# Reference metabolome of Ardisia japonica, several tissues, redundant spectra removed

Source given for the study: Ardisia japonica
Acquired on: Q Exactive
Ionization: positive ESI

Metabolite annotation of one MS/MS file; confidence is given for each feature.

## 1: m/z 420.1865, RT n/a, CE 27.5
- over 70%: 223.0965 [C12H15O4+]
- 30 to 70%: 147.0441 [C9H7O2+] / 163.0753 [C10H11O2+]
- 10 to 30%: 85.0291 [C4H5O2+] / 153.0545 / 179.0703 [C10H11O3+] / 205.0862 [C12H13O3+] / 241.1070
- up to 10%: 91.0548 [C7H7+] / 107.0494 / 119.0495 [C8H7O+] / 177.0910 / 191.0703 [C11H11O3+] / 224.0999
Result: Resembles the [M+NH4]+ spectrum of Daphylloside (COC(=O)C1=COC(OC2OC(CO)C(O)C(O)C2O)C2C(COC(C)=O)=CC(O)C12, m/z 464.1763); the precursor differs by -CO2. That gives C18H26O10 ([M+NH4]+). The link is tentative.

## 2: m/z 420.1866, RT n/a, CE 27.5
- over 70%: 223.0965 [C12H15O4+]
- 10 to 30%: 145.0649 [C10H9O+] / 163.0755 [C10H11O2+] / 180.0781 [C10H12O3+•] / 191.0703 [C11H11O3+] / 241.1071 [C12H17O5+]
- up to 10%: 85.0290 [C4H5O2+] / 107.0493 [C7H7O+] / 125.0599 [C7H9O2+] / 135.0806 [C9H11O+] / 139.0754 [C8H11O2+] / 167.0704 [C9H11O3+] / 173.0601 / 224.1002
Result: Ion C18H30NO10+, likely [M+NH4]+ of C18H26O10; structure open. Confidence 0.99.
Chance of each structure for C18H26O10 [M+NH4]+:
- COc1cc(CCCC(=O)O)cc(OC)c1OC1OC(CO)C(O)C(O)C1O (in silico) 13%
- other 87%

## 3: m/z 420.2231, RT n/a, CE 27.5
- over 70%: 81.0706 [C6H9+]
- 30 to 70%: 137.1325 [C10H17+]
- up to 10%: 79.0549 [C6H7+] / 85.0291 [C4H5O2+] / 87.0083 [C3H3O3+] / 95.0860 [C7H11+] / 97.0289 / 105.0186 [C3H5O4+] / 127.0392 [C6H7O3+] / 145.0496 [C6H9O4+] / 231.0501 [C9H11O7+]
Result: Ion C19H34NO9+, likely [M+NH4]+ of C19H30O9; structure open. Confidence 0.98.
Chance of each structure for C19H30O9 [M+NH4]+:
- C=CC(C)(CCC=C(C)C)OC1OC(COC(=O)CC(=O)O)C(O)C(O)C1O 44%
- CC(C)=CCCC(C)=CCOC1OC(COC(=O)CC(=O)O)C(O)C(O)C1O 33%
- other 23%

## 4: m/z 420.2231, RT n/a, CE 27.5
- over 70%: 205.1225 [C13H17O2+] / 223.1327 [C13H19O3+]
- 30 to 70%: 179.1067 [C11H15O2+] / 223.0975 [C12H15O4+]
- 10 to 30%: 85.0654 [C5H9O+] / 145.1014 [C11H13+] / 151.0754 [C9H11O2+] / 163.0752 [C10H11O2+] / 181.0858 [C10H13O3+] / 190.0995 [C12H14O2+•] / 241.1433 [C13H21O4+]
- up to 10%: 135.0806 [C9H11O+] / 173.0963 [C12H13O+] / 177.0910 [C11H13O2+]
Result: Ion C19H34NO9+, likely [M+NH4]+ of C19H30O9; structure open. Confidence 0.96.

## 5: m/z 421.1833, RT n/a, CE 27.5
- over 70%: 421.1836 [C20H30NaO8+ (precursor)]
- up to 10%: 81.0705 [C6H9+] / 185.0426 [C6H10NaO5+] / 259.1305 [C14H20NaO3+]
Result: Ion C20H30NaO8+, likely [M+Na]+ of C20H30O8; structure open. Confidence 0.99.

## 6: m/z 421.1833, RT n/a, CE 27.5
- over 70%: 421.1833 [C20H30NaO8+ (precursor)]
- up to 10%: 81.0707 [C6H9+] / 137.0600 [C8H9O2+] / 185.0419 [C6H10NaO5+] / 259.1307 [C14H20NaO3+]
Result: Ion C20H30NaO8+, likely [M+Na]+ of C20H30O8; structure open. Confidence 0.99.

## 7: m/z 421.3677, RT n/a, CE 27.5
- over 70%: 421.3677 [C27H49O3+ (precursor)]
- 10 to 30%: 69.0707 [C5H9+] / 93.0704 [C7H9+] / 95.0861 [C7H11+] / 111.0808 [C7H11O+] / 139.0754 [C8H11O2+] / 403.3572 [C27H47O2+]
- up to 10%: 55.0551 [C4H7+] / 57.0708 [C4H9+] / 67.0551 [C5H7+] / 83.0862 [C6H11+] / 153.0911 [C9H13O2+] / 167.1066 [C10H15O2+] / 181.1225 [C11H17O2+]
Result: Composition C27H49O3+; not identified further. Confidence 0.99.

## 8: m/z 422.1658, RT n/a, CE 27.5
- over 70%: 169.0496 [C8H9O4+] / 243.0864 [C11H15O6+]
- 30 to 70%: 125.0600 [C7H9O2+]
- 10 to 30%: 57.0344 [C3H5O+] / 65.0394 [C5H5+] / 85.0291 [C4H5O2+] / 93.0341 [C6H5O+] / 111.0445 [C6H7O2+] / 151.0391 [C8H7O3+]
- up to 10%: 75.0448 [C3H7O2+] / 110.0365 / 154.0259 / 163.0759 [C10H11O2+] / 225.0757 [C11H13O5+]
Result: Ion C17H28NO11+, likely [M+NH4]+ of C17H24O11; structure open. Confidence 0.99.
Chance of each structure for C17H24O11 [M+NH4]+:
- COc1cc(C(=O)OCC(O)CO)ccc1OC1OC(CO)C(O)C(O)C1O (in silico) 15%
- COc1cc(C(=O)O)ccc1OC(CO)COC1OC(CO)C(O)C(O)C1O (in silico) 5%
- other 80%

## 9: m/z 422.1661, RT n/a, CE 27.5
- over 70%: 169.0497 [C8H9O4+] / 243.0865 [C11H15O6+]
- 30 to 70%: 125.0600 [C7H9O2+]
- 10 to 30%: 57.0344 [C3H5O+] / 85.0291 [C4H5O2+] / 93.0341 [C6H5O+] / 111.0445 [C6H7O2+] / 151.0393 [C8H7O3+]
- up to 10%: 65.0395 [C5H5+] / 75.0449 [C3H7O2+] / 154.0260 / 179.0705 [C10H11O3+] / 197.0814 [C10H13O4+] / 225.0759 [C11H13O5+]
Result: Ion C17H28NO11+, likely [M+NH4]+ of C17H24O11; structure open. Confidence 0.97.
Chance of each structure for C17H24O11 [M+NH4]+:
- COc1cc(C(=O)OCC(O)CO)ccc1OC1OC(CO)C(O)C(O)C1O (in silico) 15%
- COc1cc(C(=O)O)ccc1OC(CO)COC1OC(CO)C(O)C(O)C1O (in silico) 5%
- other 80%

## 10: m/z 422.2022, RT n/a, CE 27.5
- over 70%: 85.0290 [C4H5O2+] / 127.0391 [C6H7O3+]
- 30 to 70%: 69.0343 [C4H5O+] / 81.0342 [C5H5O+] / 87.0083 [C3H3O3+] / 97.0289 [C5H5O2+] / 105.0186 [C3H5O4+] / 109.0288 [C6H5O2+] / 145.0495 [C6H9O4+]
- 10 to 30%: 55.0187 [C3H3O+] / 73.0292 [C3H5O2+] / 99.0446 [C5H7O2+] / 159.0291 [C6H7O5+] / 231.0497 [C9H11O7+]
Result: Ion C18H32NO10+, likely [M+NH4]+ of C18H28O10; structure open. Confidence 0.96.

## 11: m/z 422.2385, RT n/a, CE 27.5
- over 70%: 165.1275 [C11H17O+]
- 30 to 70%: 95.0497 [C6H7O+]
- 10 to 30%: 67.0550 [C5H7+] / 69.0706 [C5H9+] / 81.0705 [C6H9+] / 95.0861 [C7H11+] / 107.0860 [C8H11+] / 111.0808 [C7H11O+] / 121.1015 [C9H13+] / 147.1169 [C11H15+] / 199.1332 [C11H19O3+] / 207.1380 [C13H19O2+] / 225.1483 [C13H21O3+]
- up to 10%: 99.0446 [C5H7O2+]
Result: Ion C19H36NO9+, likely [M+NH4]+ of C19H32O9; structure open. Confidence 0.97.

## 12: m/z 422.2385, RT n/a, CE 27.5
- over 70%: 83.0862 [C6H11+]
- 30 to 70%: 55.0551 [C4H7+]
- 10 to 30%: 57.0708 [C4H9+] / 69.0707 [C5H9+] / 81.0706 [C6H9+] / 85.0291 [C4H5O2+] / 97.0289 [C5H5O2+] / 97.1016 [C7H13+] / 105.0185 [C3H5O4+] / 127.0392 [C6H7O3+] / 139.1481 [C10H19+] / 145.0497 [C6H9O4+]
- up to 10%: 67.0551 [C5H7+] / 231.0501 [C9H11O7+]
Result: Ion C19H36NO9+, likely [M+NH4]+ of C19H32O9; structure open. Confidence 0.97.

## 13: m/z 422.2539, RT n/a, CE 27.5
- over 70%: 422.2539 [C23H36NO6+ (precursor)]
- 30 to 70%: 108.0812 [C7H10N+]
- 10 to 30%: 56.0504 [C3H6N+] / 81.0706 [C6H9+] / 98.0970 [C6H12N+] / 149.0963 [C10H13O+] / 154.0865 [C8H12NO2+] / 404.2430 [C23H34NO5+]
- up to 10%: 55.0552 [C4H7+] / 67.0551 [C5H7+] / 79.0549 [C6H7+] / 95.0861 [C7H11+] / 121.0652 [C8H9O+] / 243.1379 [C16H19O2+]
Result: Composition C23H36NO6+; not identified further. Confidence 0.92.

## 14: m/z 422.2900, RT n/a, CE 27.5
- over 70%: 307.2259 [C19H31O3+]
- 30 to 70%: 169.0495 [C8H9O4+] / 335.2214 [C20H31O4+]
- 10 to 30%: 67.0550 [C5H7+] / 81.0706 [C6H9+] / 93.0708 [C7H9+] / 95.0860 [C7H11+] / 105.0706 [C8H9+] / 107.0862 [C8H11+] / 109.1020 [C8H13+] / 139.0388 [C7H7O3+] / 141.0544 [C7H9O3+] / 163.0390 [C9H7O3+] / 317.2108 [C20H29O3+]
Result: Composition C24H40NO5+; not identified further. Confidence 0.95.

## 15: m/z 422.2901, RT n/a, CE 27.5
- over 70%: 303.2318 [C20H31O2+]
- 30 to 70%: 137.0597 [C8H9O2+] / 153.0546 [C8H9O3+] / 163.0754 [C10H11O2+] / 177.0910 [C11H13O2+]
- 10 to 30%: 321.2422 [C20H33O3+]
- up to 10%: 69.0706 [C5H9+] / 123.0442 [C7H7O2+] / 159.0806 [C11H11O+] / 195.0652 [C10H11O4+] / 285.2209 [C20H29O+] / 304.2357 / 345.2787 [C23H37O2+] / 363.2535 [C22H35O4+]
Result: Composition C24H40NO5+; not identified further. Confidence 0.99.

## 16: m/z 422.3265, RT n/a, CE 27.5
- over 70%: 363.2892 [C23H39O3+]
- 10 to 30%: 57.0708 [C4H9+] / 123.0442 [C7H7O2+] / 125.0599 [C7H9O2+] / 149.0597 [C9H9O2+]
- up to 10%: 67.0552 [C5H7+] / 69.0707 [C5H9+] / 71.0863 [C5H11+] / 81.0705 [C6H9+] / 83.0864 [C6H11+] / 85.1020 [C6H13+] / 95.0862 [C7H11+] / 163.0755 [C10H11O2+] / 364.2954
Result: Ion C25H44NO4+, likely [M+NH4]+ of C25H40O4; structure open. Likely class: Phenol esters. Confidence 0.98.
Chance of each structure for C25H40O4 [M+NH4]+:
- CCCCCCCCCCCCCCCC(=O)Cc1cc(O)cc(OC(C)=O)c1 (in silico) 12%
- (3-acetyloxy-5-pentadecylphenyl) acetate, CCCCCCCCCCCCCCCc1cc(OC(C)=O)cc(OC(C)=O)c1 10%
- other 78%

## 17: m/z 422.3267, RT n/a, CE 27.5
- over 70%: 123.0443 [C7H7O2+] / 163.0755 [C10H11O2+]
- 30 to 70%: 149.0598 [C9H9O2+] / 345.2789 [C23H37O2+]
- 10 to 30%: 55.0551 [C4H7+] / 69.0707 [C5H9+]
- up to 10%: 81.0705 [C6H9+] / 83.0862 [C6H11+] / 97.1017 [C7H13+] / 137.0598 [C8H9O2+] / 177.0911 [C11H13O2+] / 205.0860 [C12H13O3+] / 303.2319 [C20H31O2+] / 346.2831
Result: Ion C25H44NO4+, likely [M+NH4]+ of C25H40O4; structure open. Confidence 0.99.

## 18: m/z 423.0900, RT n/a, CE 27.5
- over 70%: 423.0891 [C17H20NaO11+ (precursor)]
- 30 to 70%: 379.1000 [C16H20NaO9+]
- up to 10%: 81.0707 / 167.0329 / 174.0294 / 175.0363 [C8H8NaO3+] / 185.0421 [C6H10NaO5+] / 227.0527 [C8H12NaO6+] / 261.0738 / 271.0423 [C9H12NaO8+] / 301.0299 / 334.0096 / 337.0891 [C14H18NaO8+] / 380.1030
Result: Ion C17H20NaO11+, likely [M+Na]+ of C17H20O11; structure open. Likely class: Organooxygen compounds. Confidence 0.96.
Chance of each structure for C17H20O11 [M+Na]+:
- COC(=O)c1ccccc1OC1OC(COC(=O)CC(=O)O)C(O)C(O)C1O (in silico) 21%
- other 79%

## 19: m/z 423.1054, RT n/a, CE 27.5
- over 70%: 261.0735 [C12H14NaO5+]
- 10 to 30%: 260.0656 [C12H13NaO5+•]
- up to 10%: 93.9922 / 185.0427 [C6H10NaO5+] / 227.0921 [C11H15O5+] / 256.0589
Result: Composition C21H20NaO8+; not identified further. Confidence 0.96.

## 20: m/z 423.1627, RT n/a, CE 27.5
- over 70%: 423.1619 [C19H28NaO9+ (precursor)]
- 10 to 30%: 289.0528 [C9H14NaO9+]
- up to 10%: 89.0603 [C4H9O2+] / 91.0549 [C7H7+] / 93.0703 [C7H9+] / 105.0703 [C8H9+] / 107.0859 [C8H11+] / 135.1168 [C10H15+] / 203.0525 [C6H12NaO6+] / 245.0634 [C8H14NaO7+] / 271.0427 [C9H12NaO8+] / 287.0364 / 290.0559 / 379.1727 [C18H28NaO7+]
Result: Ion C19H28NaO9+, likely [M+Na]+ of C19H28O9; structure open. Likely class: Prenol lipids. Confidence 0.93.

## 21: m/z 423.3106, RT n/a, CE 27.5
- over 70%: 423.3105 [C25H43O5+ (precursor)]
- 30 to 70%: 123.0807 [C8H11O+] / 179.1430 [C12H19O+]
- 10 to 30%: 81.0705 [C6H9+] / 109.0652 [C7H9O+] / 331.2630 [C22H35O2+]
- up to 10%: 55.0551 [C4H7+] / 67.0550 [C5H7+] / 69.0707 [C5H9+] / 93.0704 [C7H9+] / 95.0860 [C7H11+] / 105.0702 [C8H9+] / 107.0860 [C8H11+] / 135.0805 [C9H11O+]
Result: Ion C25H43O5+, likely [M+H]+ of C25H42O5; structure open. Confidence 0.83.
Chance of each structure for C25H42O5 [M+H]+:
- CCCCCc1oc(C=CCCCCCCCCC(=O)OCC(O)CO)c(C)c1C (in silico) 16%
- other 84%

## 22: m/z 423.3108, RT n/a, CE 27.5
- over 70%: 423.3110 [C25H43O5+ (precursor)]
- 30 to 70%: 123.0807 [C8H11O+] / 179.1431 [C12H19O+]
- 10 to 30%: 67.0552 [C5H7+] / 69.0707 [C5H9+] / 81.0706 [C6H9+] / 93.0704 [C7H9+] / 95.0861 [C7H11+] / 107.0860 [C8H11+] / 109.1016 [C8H13+] / 119.0858 [C9H11+] / 331.2630 [C22H35O2+]
- up to 10%: 109.0652 [C7H9O+] / 121.1018 [C9H13+]
Result: Ion C25H43O5+, likely [M+H]+ of C25H42O5; structure open. Confidence 0.81.
Chance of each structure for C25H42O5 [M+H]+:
- CCCCCc1oc(C=CCCCCCCCCC(=O)OCC(O)CO)c(C)c1C (in silico) 16%
- other 84%

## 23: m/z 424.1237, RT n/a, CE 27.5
- over 70%: 146.0600 [C9H8NO+] / 174.0550 [C10H8NO2+] / 248.0916 [C13H14NO4+]
- 10 to 30%: 85.0290 [C4H5O2+] / 230.0811 [C13H12NO3+] / 424.1237 [C19H22NO10+ (precursor)]
- up to 10%: 71.0136 [C3H3O2+] / 73.0291 [C3H5O2+] / 95.0133 / 113.0237 [C5H5O3+] / 128.0494 [C9H6N+] / 141.0182 [C6H5O4+] / 249.0952 / 406.1126 [C19H20NO9+]
Result: Composition C19H22NO10+; not identified further. Confidence 0.91.

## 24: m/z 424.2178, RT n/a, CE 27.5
- over 70%: 227.1277 [C12H19O4+]
- 30 to 70%: 191.1067 [C12H15O2+] / 209.1173 [C12H17O3+]
- 10 to 30%: 67.0551 [C5H7+] / 107.0495 [C7H7O+] / 131.0857 [C10H11+] / 145.1012 [C11H13+] / 149.0962 [C10H13O+] / 163.1115 [C11H15O+] / 173.0963 [C12H13O+] / 257.0443
- up to 10%: 91.0549 [C7H7+] / 125.0602 / 167.0703
Result: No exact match. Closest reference: Atractyloside A, CC(C)(OC1OC(CO)C(O)C(O)C1O)C1CCC(O)(CO)C2CC(=O)C(C)(O)C2C1 ([M+NH4]+ 466.2647), shifted by -42.0470 (-C3H6). So [M+NH4]+ of C18H30O10. The link is tentative.

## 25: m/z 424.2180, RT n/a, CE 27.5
- over 70%: 227.1277 [C12H19O4+]
- 30 to 70%: 191.1067 [C12H15O2+] / 209.1173 [C12H17O3+]
- 10 to 30%: 107.0495 [C7H7O+] / 131.0856 [C10H11+] / 145.1012 [C11H13+] / 149.0962 [C10H13O+] / 163.1118 [C11H15O+] / 173.0962 [C12H13O+] / 245.1384 [C12H21O5+] / 257.0447
- up to 10%: 67.0551 [C5H7+] / 79.0549 [C6H7+] / 91.0548 [C7H7+]
Result: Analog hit: 12:4+3O fatty acyl hexoside | O=C(O)CC1CCC(=O)C1CC=CCCOC1OC(CO)C(O)C(O)C1O | [M+NH4]+ | delta +18.0106 | +H2O. Ion formula C18H34NO10+. The link is tentative.

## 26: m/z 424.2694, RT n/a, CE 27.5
- over 70%: 139.0390 [C7H7O3+] / 305.2111 [C19H29O3+]
- 30 to 70%: 89.0603 / 133.0862 / 179.0702 [C10H11O3+] / 239.1491 [C10H23O6+]
- 10 to 30%: 57.0707 [C4H9+] / 71.0863 [C5H11+] / 123.0448 [C7H7O2+] / 155.0338 [C7H7O4+] / 161.0599 [C10H9O2+] / 165.0543 [C9H9O3+] / 182.0574 [C9H10O4+•] / 347.2206
Result: Ion C23H38NO6+, likely [M+NH4]+ of C23H34O6; structure open. Confidence 0.94.

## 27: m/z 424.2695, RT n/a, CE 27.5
- over 70%: 89.0603 / 305.2111 [C19H29O3+]
- 30 to 70%: 133.0861 / 139.0390 [C7H7O3+] / 153.0547 [C8H9O3+] / 179.0703 [C10H11O3+] / 239.1489 [C10H23O6+]
- 10 to 30%: 57.0708 [C4H9+] / 71.0863 [C5H11+] / 161.0598 [C10H9O2+] / 193.0861 [C11H13O3+] / 235.0967 [C13H15O4+] / 287.2009 [C19H27O2+] / 407.3366
Result: Ion C23H38NO6+, likely [M+NH4]+ of C23H34O6; structure open. Confidence 0.94.

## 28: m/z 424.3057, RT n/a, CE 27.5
- over 70%: 167.0705 [C9H11O3+]
- 30 to 70%: 104.0711 / 139.0752 [C8H11O2+] / 347.2210 [C21H31O4+]
- 10 to 30%: 55.0188 [C3H3O+] / 60.0565 / 81.0704 [C6H9+] / 87.0445 [C4H7O2+] / 93.0703 [C7H9+] / 137.0596 [C8H9O2+] / 153.0542 [C8H9O3+] / 163.0395 [C9H7O3+] / 233.1159 / 361.2363
Result: Composition C24H42NO5+; not identified further. Confidence 0.97.

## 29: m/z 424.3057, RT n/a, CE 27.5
- over 70%: 337.2375 [C20H33O4+]
- 30 to 70%: 123.0442 [C7H7O2+] / 379.2469 [C22H35O5+] / 407.2446
- 10 to 30%: 144.8689 / 169.0501 [C8H9O4+] / 189.0908 [C12H13O2+] / 211.0593 [C10H11O5+] / 313.7610
Result: Composition C24H42NO5+; not identified further. Confidence 0.93.

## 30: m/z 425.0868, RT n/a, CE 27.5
- over 70%: 257.0443 [C14H9O5+]
- 30 to 70%: 425.0858 [C22H17O9+ (precursor)]
- 10 to 30%: 229.0494 [C13H9O4+] / 245.0446 [C13H9O5+]
- up to 10%: 139.0388 [C7H7O3+] / 203.0338 [C11H7O4+] / 258.0494 / 287.0551 [C15H11O6+]
Result: Best ion formula, uncertain: C22H17O9+. Confidence 0.71.
